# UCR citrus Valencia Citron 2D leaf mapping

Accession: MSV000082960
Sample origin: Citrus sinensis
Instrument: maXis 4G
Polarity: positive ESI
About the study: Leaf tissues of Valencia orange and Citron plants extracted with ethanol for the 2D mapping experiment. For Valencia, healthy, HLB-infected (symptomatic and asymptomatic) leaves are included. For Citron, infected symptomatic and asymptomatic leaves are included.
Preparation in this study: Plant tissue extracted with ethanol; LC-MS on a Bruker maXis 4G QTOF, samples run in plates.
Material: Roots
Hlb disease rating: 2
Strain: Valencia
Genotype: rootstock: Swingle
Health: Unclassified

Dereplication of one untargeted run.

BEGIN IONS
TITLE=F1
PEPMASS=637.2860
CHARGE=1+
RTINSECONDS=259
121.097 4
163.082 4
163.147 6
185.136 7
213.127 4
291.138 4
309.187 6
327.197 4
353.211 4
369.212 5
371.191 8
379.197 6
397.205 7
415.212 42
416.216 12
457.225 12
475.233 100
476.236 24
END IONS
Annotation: Likely formula C32H44O13 ([M+H]+, ion C32H45O13+).
Assigned peaks: 163.147 C12H19+; 213.127 C15H17O+; 291.138 C20H19O2+; 309.187 C21H25O2+; 327.197 C21H27O3+; 353.211 C23H29O3+; 369.212 C16H33O9+; 371.191 C15H31O10+; 379.197 C17H31O9+; 415.212 C24H31O6+; 457.225 C26H33O7+ (loss of C6H12O6); 475.233 C26H35O8+ (loss of C6H10O5)

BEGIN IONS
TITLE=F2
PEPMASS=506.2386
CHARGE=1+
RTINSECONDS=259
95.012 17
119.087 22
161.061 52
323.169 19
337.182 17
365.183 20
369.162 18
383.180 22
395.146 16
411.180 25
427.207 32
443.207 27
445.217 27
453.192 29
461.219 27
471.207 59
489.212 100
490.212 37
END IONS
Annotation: Composition C26H36NO9+; not identified further.
Assigned peaks: 95.012 C5H3O2+; 161.061 C10H9O2+; 323.169 C14H27O8+ (loss of C12H9NO); 365.183 C16H29O9+ (loss of C10H7N); 395.146 C23H23O6+ (loss of C3H13NO3); 411.180 C24H27O6+ (loss of C2H9NO3); 443.207 C25H31O7+ (loss of CH5NO2); 453.192 C26H29O7+ (loss of 2 H2O + NH3); 461.219 C25H33O8+ (loss of CH3NO); 489.212 C26H33O9+ (loss of NH3); 490.212 C25H32NO9+ (loss of CH4)

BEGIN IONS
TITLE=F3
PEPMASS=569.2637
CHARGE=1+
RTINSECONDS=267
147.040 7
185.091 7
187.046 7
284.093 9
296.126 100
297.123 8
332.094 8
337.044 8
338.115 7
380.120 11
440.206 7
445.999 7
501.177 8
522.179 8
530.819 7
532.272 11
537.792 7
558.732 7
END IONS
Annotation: Likely formula C16H19NO3 ([2M+Na]+, ion C32H38N2NaO6+). This ion alone may not settle the call.
Assigned peaks: 147.040 C4H7N2O4+; 284.093 C16H14NO4+; 296.126 C16H19NNaO3+; 332.094 C20H14NO4+; 532.272 C32H38NO6+ (loss of NNa)

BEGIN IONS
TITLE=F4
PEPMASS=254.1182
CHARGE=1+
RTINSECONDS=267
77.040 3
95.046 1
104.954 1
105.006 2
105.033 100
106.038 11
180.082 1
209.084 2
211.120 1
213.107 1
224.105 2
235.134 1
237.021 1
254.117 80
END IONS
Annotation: Composition C16H16NO2+; not identified further.
Assigned peaks: 105.033 C7H5O+ (loss of C9H11NO); 254.117 C16H16NO2+ precursor

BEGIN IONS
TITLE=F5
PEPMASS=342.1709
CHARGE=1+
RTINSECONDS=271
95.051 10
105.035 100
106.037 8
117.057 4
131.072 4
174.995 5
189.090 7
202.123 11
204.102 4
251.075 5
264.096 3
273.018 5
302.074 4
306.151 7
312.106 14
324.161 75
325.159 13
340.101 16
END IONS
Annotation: Composition C20H24NO4+; not identified further.
Assigned peaks: 105.035 C7H5O+; 189.090 C12H13O2+ (loss of C8H11NO2); 202.123 C13H16NO+ (loss of C7H8O3); 204.102 C12H14NO2+ (loss of C8H10O2); 306.151 C20H20NO2+ (loss of 2 H2O); 324.161 C20H22NO3+ (loss of H2O)

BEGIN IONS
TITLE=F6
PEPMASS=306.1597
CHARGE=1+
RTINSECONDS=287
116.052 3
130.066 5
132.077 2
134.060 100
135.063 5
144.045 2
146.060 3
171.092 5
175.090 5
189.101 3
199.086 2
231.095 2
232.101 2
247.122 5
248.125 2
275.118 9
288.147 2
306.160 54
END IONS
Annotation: Likely formula C19H19N3O ([M+H]+, ion C19H20N3O+).
Assigned peaks: 130.066 C9H8N+ (loss of C10H12N2O); 134.060 C8H8NO+ (loss of C11H12N2); 171.092 C11H11N2+ (loss of C8H9NO); 247.122 C17H15N2+ (loss of C2H5NO); 275.118 C18H15N2O+ (loss of CH5N); 306.160 C19H20N3O+ precursor

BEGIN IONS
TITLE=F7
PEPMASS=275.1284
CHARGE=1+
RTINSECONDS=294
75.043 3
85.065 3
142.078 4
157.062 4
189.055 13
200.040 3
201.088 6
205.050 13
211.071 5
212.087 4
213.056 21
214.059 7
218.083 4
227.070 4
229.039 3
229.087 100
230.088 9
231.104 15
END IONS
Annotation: Likely formula C16H18O4 ([M+H]+, ion C16H19O4+). Likely class: Coumarins and derivatives.
Chance of each structure for C16H18O4 [M+H]+: 6% CCOC(C)(C)C=Cc1cc2ccc(=O)oc2cc1O (in silico); 5% CCOC(C)(C)C1Cc2cc3ccc(=O)oc3cc2O1 (in silico); 3% CCOC1Cc2cc3ccc(=O)oc3cc2OC1(C)C (in silico); 86% something else
Assigned peaks: 189.055 C11H9O3+ (loss of C5H10O); 205.050 C11H9O4+ (loss of C5H10); 213.056 C13H9O3+ (loss of C3H10O); 229.087 C14H13O3+ (loss of C2H6O)

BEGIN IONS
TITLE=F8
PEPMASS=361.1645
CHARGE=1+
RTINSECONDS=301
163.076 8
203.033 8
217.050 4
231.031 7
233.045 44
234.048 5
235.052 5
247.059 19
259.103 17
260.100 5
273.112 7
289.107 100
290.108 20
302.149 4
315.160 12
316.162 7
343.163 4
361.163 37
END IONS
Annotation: Likely formula C20H24O6 ([M+H]+, ion C20H25O6+).
Assigned peaks: 163.076 C10H11O2+ (loss of C10H14O4); 203.033 C11H7O4+ (loss of C9H18O2); 231.031 C12H7O5+ (loss of C8H18O); 233.045 C12H9O5+ (loss of C8H16O); 247.059 C13H11O5+ (loss of C7H14O); 273.112 C16H17O4+ (loss of C4H8O2); 289.107 C16H17O5+ (loss of C4H8O); 315.160 C19H23O4+ (loss of CH2O2); 361.163 C20H25O6+ precursor

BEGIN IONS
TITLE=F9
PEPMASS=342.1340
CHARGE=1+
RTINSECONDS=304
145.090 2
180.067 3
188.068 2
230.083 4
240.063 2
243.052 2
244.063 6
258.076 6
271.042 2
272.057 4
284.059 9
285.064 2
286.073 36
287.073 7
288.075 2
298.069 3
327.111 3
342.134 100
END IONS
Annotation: Likely formula C19H19NO5 ([M+H]+, ion C19H20NO5+).
Assigned peaks: 180.067 C9H10NO3+ (loss of C10H10O2); 230.083 C13H12NO3+ (loss of C6H8O2); 244.063 C13H10NO4+ (loss of C6H10O); 258.076 C14H12NO4+ (loss of C5H8O); 272.057 C14H10NO5+ (loss of C5H10); 286.073 C15H12NO5+ (loss of C4H8); 298.069 C16H12NO5+ (loss of C3H8); 342.134 C19H20NO5+ precursor

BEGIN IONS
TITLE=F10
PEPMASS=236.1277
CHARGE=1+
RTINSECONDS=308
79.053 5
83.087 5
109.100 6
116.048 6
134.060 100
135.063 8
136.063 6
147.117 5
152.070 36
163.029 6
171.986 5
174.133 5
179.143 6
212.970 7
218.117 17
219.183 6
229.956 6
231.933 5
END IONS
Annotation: Likely formula C13H17NO3 ([M+H]+, ion C13H18NO3+). Likely class: Benzene and substituted derivatives.
Chance of each structure for C13H17NO3 [M+H]+: 8% 2-[methyl(pentanoyl)amino]benzoic acid, CCCCC(=O)N(C)c1ccccc1C(=O)O; 7% 2-[methyl(3-methylbutanoyl)amino]benzoic acid, CC(C)CC(=O)N(C)c1ccccc1C(=O)O; 85% something else
Assigned peaks: 79.053 C6H7+ (loss of C7H11NO3); 83.087 C6H11+ (loss of C7H7NO3); 109.100 C8H13+ (loss of C5H5NO3); 134.060 C8H8NO+ (loss of C5H10O2); 147.117 C11H15+ (loss of C2H3NO3); 152.070 C8H10NO2+ (loss of C5H8O); 218.117 C13H16NO2+ (loss of H2O)

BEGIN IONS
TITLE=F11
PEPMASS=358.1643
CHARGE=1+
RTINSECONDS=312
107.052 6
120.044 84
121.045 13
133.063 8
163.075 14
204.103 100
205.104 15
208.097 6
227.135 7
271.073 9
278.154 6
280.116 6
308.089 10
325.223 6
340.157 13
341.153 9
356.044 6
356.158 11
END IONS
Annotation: Composition C20H24NO5+; not identified further.
Assigned peaks: 120.044 C7H6NO+; 163.075 C10H11O2+ (loss of C10H13NO3); 204.103 C12H14NO2+ (loss of C8H10O3); 208.097 C11H14NO3+ (loss of C9H10O2); 278.154 C19H20NO+ (loss of CH4O4); 280.116 C14H18NO5+ (loss of C6H6); 340.157 C20H22NO4+ (loss of H2O)

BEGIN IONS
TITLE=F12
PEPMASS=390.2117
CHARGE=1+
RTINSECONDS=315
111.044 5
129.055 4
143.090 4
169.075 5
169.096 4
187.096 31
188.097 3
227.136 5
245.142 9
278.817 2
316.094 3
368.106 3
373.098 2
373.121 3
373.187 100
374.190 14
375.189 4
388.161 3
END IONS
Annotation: Likely formula C18H28O8 ([M+NH4]+, ion C18H32NO8+).
Chance of each structure for C18H28O8 [M+NH4]+: 9% O=C1CCCCC(=O)OCCCOC(=O)CCCCC(=O)OCCCO1 (in silico); 5% CC1COC(=O)CCCCC(=O)OC(C)COC(=O)CCCCC(=O)O1 (in silico); 3% CC1COC(=O)CCCCC(=O)OCC(C)OC(=O)CCCCC(=O)O1 (in silico); 83% something else
Assigned peaks: 111.044 C6H7O2+; 129.055 C6H9O3+; 187.096 C9H15O4+; 373.187 C18H29O8+ (loss of NH3)

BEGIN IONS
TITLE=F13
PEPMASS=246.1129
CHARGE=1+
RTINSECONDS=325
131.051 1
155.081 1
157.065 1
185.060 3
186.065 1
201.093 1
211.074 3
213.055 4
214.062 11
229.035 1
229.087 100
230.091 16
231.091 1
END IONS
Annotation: Composition C14H16NO3+; not identified further.
Assigned peaks: 229.087 C14H13O3+ (loss of NH3)

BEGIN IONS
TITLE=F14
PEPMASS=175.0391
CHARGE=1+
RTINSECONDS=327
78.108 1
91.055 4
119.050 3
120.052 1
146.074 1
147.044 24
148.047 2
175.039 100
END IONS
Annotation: Composition C10H7O3+; not identified further.
Assigned peaks: 91.055 C7H7+ (loss of C3O3); 119.050 C8H7O+ (loss of C2O2); 147.044 C9H7O2+ (loss of CO); 175.039 C10H7O3+ precursor

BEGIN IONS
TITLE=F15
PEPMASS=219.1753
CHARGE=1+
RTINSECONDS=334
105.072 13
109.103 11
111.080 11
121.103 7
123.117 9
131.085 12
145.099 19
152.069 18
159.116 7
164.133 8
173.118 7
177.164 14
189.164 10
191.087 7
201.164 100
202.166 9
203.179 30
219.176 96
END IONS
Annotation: Composition C15H23O+; not identified further.
Assigned peaks: 109.103 C8H13+ (loss of C7H10O); 111.080 C7H11O+ (loss of C8H12); 121.103 C9H13+ (loss of C6H10O); 123.117 C9H15+ (loss of C6H8O); 131.085 C10H11+ (loss of C5H12O); 159.116 C12H15+ (loss of C3H8O); 177.164 C13H21+ (loss of C2H2O); 189.164 C14H21+ (loss of CH2O); 201.164 C15H21+ (loss of H2O); 219.176 C15H23O+ precursor

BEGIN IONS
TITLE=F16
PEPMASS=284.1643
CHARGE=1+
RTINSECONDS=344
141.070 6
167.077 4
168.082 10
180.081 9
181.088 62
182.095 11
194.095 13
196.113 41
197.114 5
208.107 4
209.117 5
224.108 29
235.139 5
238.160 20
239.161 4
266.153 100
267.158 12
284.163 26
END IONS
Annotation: Composition C18H22NO2+; not identified further.
Assigned peaks: 141.070 C11H9+ (loss of C7H13NO2); 168.082 C12H10N+ (loss of C6H12O2); 180.081 C13H10N+ (loss of C5H12O2); 194.095 C14H12N+ (loss of C4H10O2); 196.113 C14H14N+ (loss of C4H8O2); 224.108 C15H14NO+ (loss of C3H8O); 238.160 C17H20N+ (loss of CH2O2); 266.153 C18H20NO+ (loss of H2O); 284.163 C18H22NO2+ precursor

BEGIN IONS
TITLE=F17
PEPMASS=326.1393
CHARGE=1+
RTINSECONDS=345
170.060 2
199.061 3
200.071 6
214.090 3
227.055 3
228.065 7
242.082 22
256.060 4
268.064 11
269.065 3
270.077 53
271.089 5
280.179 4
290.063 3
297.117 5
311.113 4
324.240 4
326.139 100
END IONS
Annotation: Likely formula C19H19NO4 ([M+H]+, ion C19H20NO4+).
Chance of each structure for C19H19NO4 [M+H]+: 6% Glycocitrine-I, CC(C)=CCc1c(O)cc(O)c2c(=O)c3cccc(O)c3n(C)c12; 5% Buxifoliadine C, COc1cc2[nH]c3c(O)cccc3c(=O)c2c(O)c1CC=C(C)C; 89% something else
Assigned peaks: 170.060 C11H8NO+ (loss of C8H12O3); 200.071 C12H10NO2+ (loss of C7H10O2); 228.065 C13H10NO3+ (loss of C6H10O); 242.082 C14H12NO3+ (loss of C5H8O); 256.060 C14H10NO4+ (loss of C5H10); 270.077 C15H12NO4+ (loss of C4H8); 326.139 C19H20NO4+ precursor

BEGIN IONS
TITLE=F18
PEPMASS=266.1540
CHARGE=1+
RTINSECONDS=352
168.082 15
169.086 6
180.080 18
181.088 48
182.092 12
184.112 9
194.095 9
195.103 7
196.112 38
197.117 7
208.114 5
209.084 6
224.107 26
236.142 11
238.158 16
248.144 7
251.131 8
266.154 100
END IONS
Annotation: Composition C18H20NO+; not identified further.
Assigned peaks: 168.082 C12H10N+ (loss of C6H10O); 180.080 C13H10N+ (loss of C5H10O); 184.112 C13H14N+ (loss of C5H6O); 196.112 C14H14N+ (loss of C4H6O); 208.114 C15H14N+ (loss of C3H6O); 224.107 C15H14NO+ (loss of C3H6); 236.142 C17H18N+ (loss of CH2O); 238.158 C17H20N+ (loss of CO); 248.144 C18H18N+ (loss of H2O); 266.154 C18H20NO+ precursor

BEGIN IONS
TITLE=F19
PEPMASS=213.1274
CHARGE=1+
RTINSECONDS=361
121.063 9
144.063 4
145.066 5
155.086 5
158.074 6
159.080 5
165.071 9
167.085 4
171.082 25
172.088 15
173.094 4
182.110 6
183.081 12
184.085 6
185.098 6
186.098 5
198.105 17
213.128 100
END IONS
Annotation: Composition C15H17O+; not identified further.
Assigned peaks: 145.066 C10H9O+ (loss of C5H8); 155.086 C12H11+ (loss of C3H6O); 159.080 C11H11O+ (loss of C4H6); 165.071 C13H9+ (loss of C2H8O); 167.085 C13H11+ (loss of C2H6O); 171.082 C12H11O+ (loss of C3H6); 183.081 C13H11O+ (loss of C2H6); 185.098 C13H13O+ (loss of C2H4); 213.128 C15H17O+ precursor

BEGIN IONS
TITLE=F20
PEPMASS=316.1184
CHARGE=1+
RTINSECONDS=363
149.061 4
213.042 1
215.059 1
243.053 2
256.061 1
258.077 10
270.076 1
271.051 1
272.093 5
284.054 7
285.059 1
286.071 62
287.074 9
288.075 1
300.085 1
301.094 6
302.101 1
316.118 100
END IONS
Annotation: Likely formula C17H17NO5 ([M+H]+, ion C17H18NO5+). Likely class: Quinolines and derivatives.
Assigned peaks: 149.061 C9H9O2+ (loss of C8H9NO3); 258.077 C14H12NO4+ (loss of C3H6O); 272.093 C15H14NO4+ (loss of C2H4O); 286.071 C15H12NO5+ (loss of C2H6); 316.118 C17H18NO5+ precursor
